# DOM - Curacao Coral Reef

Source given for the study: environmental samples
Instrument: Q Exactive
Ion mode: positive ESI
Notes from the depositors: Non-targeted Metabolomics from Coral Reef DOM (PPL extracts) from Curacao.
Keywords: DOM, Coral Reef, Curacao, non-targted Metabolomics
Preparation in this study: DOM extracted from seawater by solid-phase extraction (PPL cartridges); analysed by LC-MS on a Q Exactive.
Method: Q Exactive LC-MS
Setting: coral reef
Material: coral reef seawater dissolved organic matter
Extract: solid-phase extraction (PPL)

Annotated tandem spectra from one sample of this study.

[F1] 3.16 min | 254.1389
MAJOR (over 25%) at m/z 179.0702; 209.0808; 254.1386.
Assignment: The ion is C13H20NO4+. (p = 0.97).
Fragment ions: m/z 179.0702 C10H11O3+ (C3H9NO lost) | m/z 209.0808 C11H13O4+ (C2H7N lost) | m/z 254.1386 precursor

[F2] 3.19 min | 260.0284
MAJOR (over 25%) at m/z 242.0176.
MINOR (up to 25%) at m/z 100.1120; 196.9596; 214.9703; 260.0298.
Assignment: C10H15BrNO2+; most likely C10H14BrNO2 as [M+H]+. No structure assigned. (p = 1.00).
Possible structures for C10H14BrNO2 [M+H]+ (probability): CN(C)Cc1cc(Br)cc(CO)c1O (in silico) (0.14) | other (0.86)
Fragment ions: m/z 100.1120 C6H14N+ | m/z 196.9596 C8H6BrO+ (C2H9NO lost) | m/z 214.9703 C8H8BrO2+ (C2H7N lost) | m/z 242.0176 C10H13BrNO+ (H2O lost) | m/z 260.0298 precursor

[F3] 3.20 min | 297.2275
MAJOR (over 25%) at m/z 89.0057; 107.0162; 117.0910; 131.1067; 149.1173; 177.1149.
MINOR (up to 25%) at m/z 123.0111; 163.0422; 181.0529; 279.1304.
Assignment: The ion is C14H33O6+. (p = 0.96).
Fragment ions: m/z 117.0910 C6H13O2+ | m/z 131.1067 C7H15O2+ | m/z 149.1173 C7H17O3+

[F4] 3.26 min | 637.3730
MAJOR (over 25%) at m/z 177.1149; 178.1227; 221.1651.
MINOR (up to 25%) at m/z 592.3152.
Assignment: Unassigned.

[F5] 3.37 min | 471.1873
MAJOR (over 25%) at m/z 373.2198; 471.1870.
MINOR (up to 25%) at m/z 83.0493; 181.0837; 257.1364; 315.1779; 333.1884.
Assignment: No annotation.

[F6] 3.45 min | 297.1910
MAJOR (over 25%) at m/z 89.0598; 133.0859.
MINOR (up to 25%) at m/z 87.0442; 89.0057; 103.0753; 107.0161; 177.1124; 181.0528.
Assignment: Level 3: related to the [M+H]+ ion of Tetraethyleneglycol monobutyl ether, CCCCOCCOCCOCCOCCO, with +CH2O2 (+46.0055 Da). So [M+H]+ of C13H28O7. The link is tentative.
Fragment ions: m/z 87.0442 C4H7O2+ | m/z 89.0598 C4H9O2+ | m/z 103.0753 C5H11O2+ | m/z 133.0859 C6H13O3+ | m/z 177.1124 C8H17O4+

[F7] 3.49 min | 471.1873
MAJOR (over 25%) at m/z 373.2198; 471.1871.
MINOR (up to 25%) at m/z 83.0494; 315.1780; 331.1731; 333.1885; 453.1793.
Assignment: Unassigned.

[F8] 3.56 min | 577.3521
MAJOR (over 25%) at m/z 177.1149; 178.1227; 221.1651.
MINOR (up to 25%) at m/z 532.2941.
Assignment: Unassigned.

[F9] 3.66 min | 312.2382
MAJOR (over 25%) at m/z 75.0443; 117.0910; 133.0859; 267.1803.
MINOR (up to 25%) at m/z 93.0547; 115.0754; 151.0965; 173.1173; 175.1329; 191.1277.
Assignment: C14H34NO6+; most likely C14H30O6 as [M+NH4]+. No structure assigned. (p = 0.95).
Fragment ions: m/z 75.0443 C3H7O2+ | m/z 93.0547 C3H9O3+ | m/z 115.0754 C6H11O2+ | m/z 117.0910 C6H13O2+ | m/z 133.0859 C6H13O3+ | m/z 151.0965 C6H15O4+ | m/z 267.1803 C12H27O6+ (C2H7N lost)

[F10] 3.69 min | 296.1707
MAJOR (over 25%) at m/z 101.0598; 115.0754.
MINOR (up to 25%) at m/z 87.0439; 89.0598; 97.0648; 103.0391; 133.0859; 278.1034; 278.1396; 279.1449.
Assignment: C12H26NO7+; most likely C12H22O7 as [M+NH4]+. No structure assigned. (p = 0.96).
Possible structures for C12H22O7 [M+NH4]+ (probability): C=COCCOCCOCCOCCOCC(=O)O (0.14) | 1,4,7,10,13,16-hexaoxacyclooctadecan-2-one, O=C1COCCOCCOCCOCCOCCO1 (0.08) | other (0.78)
Fragment ions: m/z 87.0439 C4H7O2+ | m/z 89.0598 C4H9O2+ | m/z 97.0648 C6H9O+ | m/z 101.0598 C5H9O2+ | m/z 103.0391 C4H7O3+ | m/z 115.0754 C6H11O2+ | m/z 133.0859 C6H13O3+ | m/z 279.1449 C12H23O7+ (NH3 lost)

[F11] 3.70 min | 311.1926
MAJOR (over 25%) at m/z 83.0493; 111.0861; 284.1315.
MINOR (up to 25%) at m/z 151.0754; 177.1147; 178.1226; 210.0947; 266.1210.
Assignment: No annotation.

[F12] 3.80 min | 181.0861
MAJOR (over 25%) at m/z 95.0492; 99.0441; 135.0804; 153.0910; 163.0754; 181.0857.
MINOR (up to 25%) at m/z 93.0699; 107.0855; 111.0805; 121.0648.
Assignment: Level 3: related to the [M+H-H2O]+ ion of 3,4-dihydroxyphenylglycol, OCC(O)c1ccc(O)c(O)c1, with +C2H4 (+28.0313 Da). That gives C10H13O3+. The scaffold is a hypothesis.
Fragment ions: m/z 93.0699 C7H9+ (C3H4O3 lost) | m/z 95.0492 C6H7O+ (C4H6O2 lost) | m/z 107.0855 C8H11+ (C2H2O3 lost) | m/z 111.0805 C7H11O+ (C3H2O2 lost) | m/z 121.0648 C8H9O+ (C2H4O2 lost) | m/z 135.0804 C9H11O+ (CH2O2 lost) | m/z 153.0910 C9H13O2+ (CO lost) | m/z 163.0754 C10H11O2+ (H2O lost) | m/z 181.0857 precursor

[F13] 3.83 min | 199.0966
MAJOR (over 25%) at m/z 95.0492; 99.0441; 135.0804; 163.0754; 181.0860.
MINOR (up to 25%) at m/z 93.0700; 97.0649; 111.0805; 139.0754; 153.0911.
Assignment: The ion is C10H15O4+. (p = 1.00).
Fragment ions: m/z 93.0700 C7H9+ | m/z 95.0492 C6H7O+ | m/z 97.0649 C6H9O+ | m/z 99.0441 C5H7O2+ | m/z 111.0805 C7H11O+ (C3H4O3 lost) | m/z 135.0804 C9H11O+ (CH2O2 + H2O lost) | m/z 139.0754 C8H11O2+ (C2H4O2 lost) | m/z 153.0911 C9H13O2+ (CH2O2 lost) | m/z 163.0754 C10H11O2+ (2 H2O lost) | m/z 181.0860 C10H13O3+ (H2O lost)

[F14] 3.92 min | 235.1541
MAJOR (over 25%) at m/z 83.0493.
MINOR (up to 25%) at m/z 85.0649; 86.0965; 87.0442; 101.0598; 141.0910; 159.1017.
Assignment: C11H23O5+; most likely C11H22O5 as [M+H]+. No structure assigned. (p = 0.75).
Fragment ions: m/z 83.0493 C5H7O+ | m/z 85.0649 C5H9O+ | m/z 87.0442 C4H7O2+ | m/z 101.0598 C5H9O2+ | m/z 141.0910 C8H13O2+ (C3H10O3 lost) | m/z 159.1017 C8H15O3+ (C3H8O2 lost)

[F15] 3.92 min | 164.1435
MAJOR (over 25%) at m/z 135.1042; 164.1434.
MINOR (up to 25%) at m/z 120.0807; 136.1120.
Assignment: C11H18N+; most likely C11H17N as [M+H]+. No structure assigned. (p = 0.97).
Possible structures for C11H17N [M+H]+ (probability): N,N-diethyl-3-methylaniline, CCN(CC)c1cccc(C)c1 (0.48) | N,N-diethyl-4-methylaniline, CCN(CC)c1ccc(C)cc1 (0.04) | other (0.48)
Fragment ions: m/z 120.0807 C8H10N+ (C3H8 lost) | m/z 135.1042 C9H13N+• | m/z 136.1120 C9H14N+ (C2H4 lost) | m/z 164.1434 precursor

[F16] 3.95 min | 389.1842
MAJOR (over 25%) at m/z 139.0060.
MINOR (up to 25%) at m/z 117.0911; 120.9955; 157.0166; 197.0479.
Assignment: C15H33O9S+; most likely C15H32O9S as [M+H]+. No structure assigned. (p = 0.95).
Fragment ions: m/z 117.0911 C6H13O2+ | m/z 120.9955 C3H5O3S+ | m/z 139.0060 C3H7O4S+ | m/z 157.0166 C3H9O5S+ | m/z 197.0479 C6H13O5S+

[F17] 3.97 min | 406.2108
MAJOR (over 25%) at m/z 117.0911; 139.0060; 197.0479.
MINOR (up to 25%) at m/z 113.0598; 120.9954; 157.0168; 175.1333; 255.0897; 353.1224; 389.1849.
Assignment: C15H36NO9S+; most likely C15H32O9S as [M+NH4]+. No structure assigned. (p = 0.94).
Possible structures for C15H32O9S [M+NH4]+ (probability): CC(CO)OCC(C)OCC(C)OCC(C)OCC(O)CS(=O)(=O)O (in silico) (0.06) | CC(O)COC(C)COC(C)COC(C)COCC(O)CS(=O)(=O)O (in silico) (0.04) | other (0.90)
Fragment ions: m/z 113.0598 C6H9O2+ | m/z 117.0911 C6H13O2+ | m/z 120.9954 C3H5O3S+ | m/z 139.0060 C3H7O4S+ | m/z 157.0168 C3H9O5S+ | m/z 175.1333 C9H19O3+ | m/z 197.0479 C6H13O5S+ | m/z 389.1849 C15H33O9S+ (NH3 lost)

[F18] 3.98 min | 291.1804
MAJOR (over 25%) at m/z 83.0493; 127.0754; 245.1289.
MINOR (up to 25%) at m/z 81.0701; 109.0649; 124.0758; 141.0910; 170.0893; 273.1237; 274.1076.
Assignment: C14H27O6+; most likely C14H26O6 as [M+H]+. No structure assigned. (p = 0.90).
Fragment ions: m/z 81.0701 C6H9+ | m/z 83.0493 C5H7O+ | m/z 109.0649 C7H9O+ | m/z 127.0754 C7H11O2+ | m/z 141.0910 C8H13O2+

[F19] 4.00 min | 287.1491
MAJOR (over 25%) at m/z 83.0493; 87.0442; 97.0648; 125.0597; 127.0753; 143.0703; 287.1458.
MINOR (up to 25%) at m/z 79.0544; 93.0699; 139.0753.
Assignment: The ion is C14H23O6+. (p = 1.00).
Fragment ions: m/z 79.0544 C6H7+ | m/z 83.0493 C5H7O+ | m/z 87.0442 C4H7O2+ | m/z 93.0699 C7H9+ | m/z 97.0648 C6H9O+ | m/z 125.0597 C7H9O2+ | m/z 127.0753 C7H11O2+ | m/z 139.0753 C8H11O2+ | m/z 143.0703 C7H11O3+ | m/z 287.1458 precursor

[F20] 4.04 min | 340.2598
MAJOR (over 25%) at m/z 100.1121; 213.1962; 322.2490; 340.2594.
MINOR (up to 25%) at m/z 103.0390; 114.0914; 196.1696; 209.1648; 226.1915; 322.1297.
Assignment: The ion is C18H34N3O3+. Likely class: Lactams. (p = 0.97).
Fragment ions: m/z 100.1121 C6H14N+ | m/z 103.0390 C4H7O3+ | m/z 114.0914 C6H12NO+ | m/z 196.1696 C12H22NO+ | m/z 209.1648 C12H21N2O+ | m/z 213.1962 C12H25N2O+ | m/z 226.1915 C12H24N3O+ | m/z 322.2490 C18H32N3O2+ (H2O lost) | m/z 340.2594 precursor

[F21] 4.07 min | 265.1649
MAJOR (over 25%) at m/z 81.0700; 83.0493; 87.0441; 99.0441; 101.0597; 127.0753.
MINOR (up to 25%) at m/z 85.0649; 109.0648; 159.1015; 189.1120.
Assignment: C12H25O6+; most likely C12H24O6 as [M+H]+. No structure assigned. (p = 0.79).
Fragment ions: m/z 81.0700 C6H9+ | m/z 83.0493 C5H7O+ | m/z 85.0649 C5H9O+ | m/z 87.0441 C4H7O2+ | m/z 99.0441 C5H7O2+ | m/z 101.0597 C5H9O2+ | m/z 109.0648 C7H9O+ | m/z 127.0753 C7H11O2+ | m/z 159.1015 C8H15O3+ | m/z 189.1120 C9H17O4+ (C3H8O2 lost)

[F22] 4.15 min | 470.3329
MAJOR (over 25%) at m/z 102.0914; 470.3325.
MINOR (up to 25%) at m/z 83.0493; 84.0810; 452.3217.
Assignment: The ion is best explained as C22H48NO9+.
Fragment ions: m/z 83.0493 C5H7O+ | m/z 84.0810 C5H10N+ | m/z 102.0914 C5H12NO+ | m/z 452.3217 C22H46NO8+ (H2O lost) | m/z 470.3325 precursor

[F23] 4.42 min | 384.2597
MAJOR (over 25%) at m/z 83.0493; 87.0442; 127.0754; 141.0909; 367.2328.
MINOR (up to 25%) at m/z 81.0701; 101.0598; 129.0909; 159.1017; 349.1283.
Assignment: C17H38NO8+; most likely C17H34O8 as [M+NH4]+. No structure assigned. (p = 0.99).
Fragment ions: m/z 81.0701 C6H9+ | m/z 83.0493 C5H7O+ | m/z 87.0442 C4H7O2+ | m/z 101.0598 C5H9O2+ | m/z 127.0754 C7H11O2+ | m/z 129.0909 C7H13O2+ | m/z 141.0909 C8H13O2+ | m/z 159.1017 C8H15O3+ | m/z 367.2328 C17H35O8+ (NH3 lost)

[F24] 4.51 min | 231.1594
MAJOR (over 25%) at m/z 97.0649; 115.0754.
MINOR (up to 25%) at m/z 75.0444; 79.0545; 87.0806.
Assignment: The ion is C12H23O4+. (p = 1.00).
Fragment ions: m/z 75.0444 C3H7O2+ | m/z 79.0545 C6H7+ | m/z 87.0806 C5H11O+ | m/z 97.0649 C6H9O+ | m/z 115.0754 C6H11O2+

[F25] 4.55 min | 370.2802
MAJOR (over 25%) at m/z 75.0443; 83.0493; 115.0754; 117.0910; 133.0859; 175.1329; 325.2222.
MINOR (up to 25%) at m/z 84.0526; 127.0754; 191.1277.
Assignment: C17H40NO7+; most likely C17H36O7 as [M+NH4]+. No structure assigned. (p = 0.91).
Fragment ions: m/z 75.0443 C3H7O2+ | m/z 83.0493 C5H7O+ | m/z 115.0754 C6H11O2+ | m/z 117.0910 C6H13O2+ | m/z 127.0754 C7H11O2+ | m/z 133.0859 C6H13O3+ | m/z 175.1329 C9H19O3+ | m/z 191.1277 C9H19O4+ | m/z 325.2222 C15H33O7+ (C2H7N lost)

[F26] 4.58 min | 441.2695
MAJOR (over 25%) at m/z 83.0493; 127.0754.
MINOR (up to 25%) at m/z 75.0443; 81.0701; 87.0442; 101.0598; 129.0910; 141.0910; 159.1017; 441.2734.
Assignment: C20H41O10+; most likely C20H40O10 as [M+H]+. No structure assigned. (p = 0.88).
Fragment ions: m/z 75.0443 C3H7O2+ | m/z 81.0701 C6H9+ | m/z 83.0493 C5H7O+ | m/z 87.0442 C4H7O2+ | m/z 101.0598 C5H9O2+ | m/z 127.0754 C7H11O2+ | m/z 129.0910 C7H13O2+ | m/z 141.0910 C8H13O2+ | m/z 159.1017 C8H15O3+ | m/z 441.2734 precursor

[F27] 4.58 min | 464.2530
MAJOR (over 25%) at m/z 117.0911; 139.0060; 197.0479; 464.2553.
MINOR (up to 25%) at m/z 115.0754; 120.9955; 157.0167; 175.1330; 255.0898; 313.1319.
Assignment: C18H42NO10S+; most likely C18H38O10S as [M+NH4]+. No structure assigned. (p = 0.95).
Fragment ions: m/z 115.0754 C6H11O2+ | m/z 117.0911 C6H13O2+ | m/z 120.9955 C3H5O3S+ | m/z 139.0060 C3H7O4S+ | m/z 157.0167 C3H9O5S+ | m/z 175.1330 C9H19O3+ | m/z 197.0479 C6H13O5S+ | m/z 255.0898 C9H19O6S+ | m/z 464.2553 precursor

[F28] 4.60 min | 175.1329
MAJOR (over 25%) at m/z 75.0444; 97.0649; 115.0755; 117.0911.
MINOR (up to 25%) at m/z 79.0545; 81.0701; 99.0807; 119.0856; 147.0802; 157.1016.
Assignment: The ion is C9H19O3+. May be an in-source fragment. (p = 0.98).
Fragment ions: m/z 75.0444 C3H7O2+ | m/z 79.0545 C6H7+ (C3H12O3 lost) | m/z 81.0701 C6H9+ (C3H10O3 lost) | m/z 97.0649 C6H9O+ (C3H10O2 lost) | m/z 99.0807 C6H11O+ (C3H8O2 lost) | m/z 115.0755 C6H11O2+ (C3H8O lost) | m/z 117.0911 C6H13O2+ (C3H6O lost)

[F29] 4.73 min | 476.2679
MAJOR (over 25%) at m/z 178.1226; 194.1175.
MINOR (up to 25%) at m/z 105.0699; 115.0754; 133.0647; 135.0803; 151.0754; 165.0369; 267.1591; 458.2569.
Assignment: Formula C23H41NO7S ([M+H]+), rings plus double bonds: 4. No structure assigned.
Fragment ions: m/z 105.0699 C8H9+ | m/z 115.0754 C6H11O2+ | m/z 133.0647 C9H9O+ | m/z 135.0803 C9H11O+ | m/z 151.0754 C9H11O2+ | m/z 165.0369 C9H9OS+ | m/z 178.1226 C11H16NO+ | m/z 194.1175 C11H16NO2+ | m/z 267.1591 C15H23O4+ | m/z 458.2569 C23H40NO6S+ (H2O lost)

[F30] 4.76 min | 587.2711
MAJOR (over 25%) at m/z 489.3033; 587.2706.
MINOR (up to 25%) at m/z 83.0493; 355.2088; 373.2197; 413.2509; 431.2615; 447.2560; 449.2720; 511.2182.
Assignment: No annotation.

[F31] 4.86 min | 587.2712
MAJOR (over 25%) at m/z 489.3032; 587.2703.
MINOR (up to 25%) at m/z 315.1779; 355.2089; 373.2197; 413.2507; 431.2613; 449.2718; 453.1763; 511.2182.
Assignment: No annotation.

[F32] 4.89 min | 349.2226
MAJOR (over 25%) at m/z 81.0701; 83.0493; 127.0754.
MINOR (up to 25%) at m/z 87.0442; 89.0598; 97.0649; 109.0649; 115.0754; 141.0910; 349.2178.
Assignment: The ion is C17H33O7+. (p = 0.91).
Fragment ions: m/z 81.0701 C6H9+ | m/z 83.0493 C5H7O+ | m/z 87.0442 C4H7O2+ | m/z 89.0598 C4H9O2+ | m/z 97.0649 C6H9O+ | m/z 109.0649 C7H9O+ | m/z 115.0754 C6H11O2+ | m/z 127.0754 C7H11O2+ | m/z 141.0910 C8H13O2+

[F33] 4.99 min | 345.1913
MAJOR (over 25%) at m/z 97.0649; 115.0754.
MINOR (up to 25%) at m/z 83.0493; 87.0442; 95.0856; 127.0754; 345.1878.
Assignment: The ion is C17H29O7+. (p = 0.99).
Fragment ions: m/z 83.0493 C5H7O+ | m/z 87.0442 C4H7O2+ | m/z 95.0856 C7H11+ | m/z 97.0649 C6H9O+ | m/z 115.0754 C6H11O2+ | m/z 127.0754 C7H11O2+ | m/z 345.1878 precursor

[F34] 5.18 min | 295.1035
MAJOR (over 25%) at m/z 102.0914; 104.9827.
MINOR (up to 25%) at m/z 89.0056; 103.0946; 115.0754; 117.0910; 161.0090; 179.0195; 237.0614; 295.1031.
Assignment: The ion is C12H23O4S2+. This ion alone may not settle the call. (p = 0.93).
Fragment ions: m/z 89.0056 C3H5OS+ | m/z 104.9827 C3H5S2+ | m/z 115.0754 C6H11O2+ | m/z 117.0910 C6H13O2+ | m/z 161.0090 C6H9OS2+ | m/z 179.0195 C6H11O2S2+ | m/z 237.0614 C9H17O3S2+ (C3H6O lost) | m/z 295.1031 precursor

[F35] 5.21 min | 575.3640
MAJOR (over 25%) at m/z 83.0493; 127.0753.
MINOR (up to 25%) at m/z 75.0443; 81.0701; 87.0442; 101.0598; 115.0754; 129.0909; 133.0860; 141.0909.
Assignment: The ion is C26H55O13+. This ion alone may not settle the call. (p = 0.92).
Fragment ions: m/z 75.0443 C3H7O2+ | m/z 81.0701 C6H9+ | m/z 83.0493 C5H7O+ | m/z 87.0442 C4H7O2+ | m/z 101.0598 C5H9O2+ | m/z 115.0754 C6H11O2+ | m/z 127.0753 C7H11O2+ | m/z 129.0909 C7H13O2+ | m/z 133.0860 C6H13O3+ | m/z 141.0909 C8H13O2+

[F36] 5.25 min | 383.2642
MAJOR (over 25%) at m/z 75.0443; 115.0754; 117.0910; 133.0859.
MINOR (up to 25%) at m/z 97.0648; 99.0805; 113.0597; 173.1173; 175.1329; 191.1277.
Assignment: C18H39O8+; most likely C18H38O8 as [M+H]+. No structure assigned. (p = 0.99).
Fragment ions: m/z 75.0443 C3H7O2+ | m/z 97.0648 C6H9O+ | m/z 99.0805 C6H11O+ | m/z 113.0597 C6H9O2+ | m/z 115.0754 C6H11O2+ | m/z 117.0910 C6H13O2+ | m/z 133.0859 C6H13O3+ | m/z 173.1173 C9H17O3+ | m/z 175.1329 C9H19O3+ | m/z 191.1277 C9H19O4+

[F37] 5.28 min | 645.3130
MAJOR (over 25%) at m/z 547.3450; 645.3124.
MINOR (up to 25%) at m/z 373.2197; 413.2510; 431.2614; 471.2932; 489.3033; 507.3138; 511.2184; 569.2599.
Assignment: Not annotated.

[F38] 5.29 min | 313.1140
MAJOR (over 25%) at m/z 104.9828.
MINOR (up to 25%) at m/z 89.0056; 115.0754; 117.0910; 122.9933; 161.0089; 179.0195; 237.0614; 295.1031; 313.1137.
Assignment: C12H25O5S2+; most likely C12H24O5S2 as [M+H]+. No structure assigned. (p = 0.95).
Fragment ions: m/z 89.0056 C3H5OS+ | m/z 115.0754 C6H11O2+ | m/z 117.0910 C6H13O2+ | m/z 122.9933 C3H7OS2+ | m/z 161.0089 C6H9OS2+ | m/z 179.0195 C6H11O2S2+ | m/z 237.0614 C9H17O3S2+ (C3H8O2 lost) | m/z 295.1031 C12H23O4S2+ (H2O lost) | m/z 313.1137 precursor
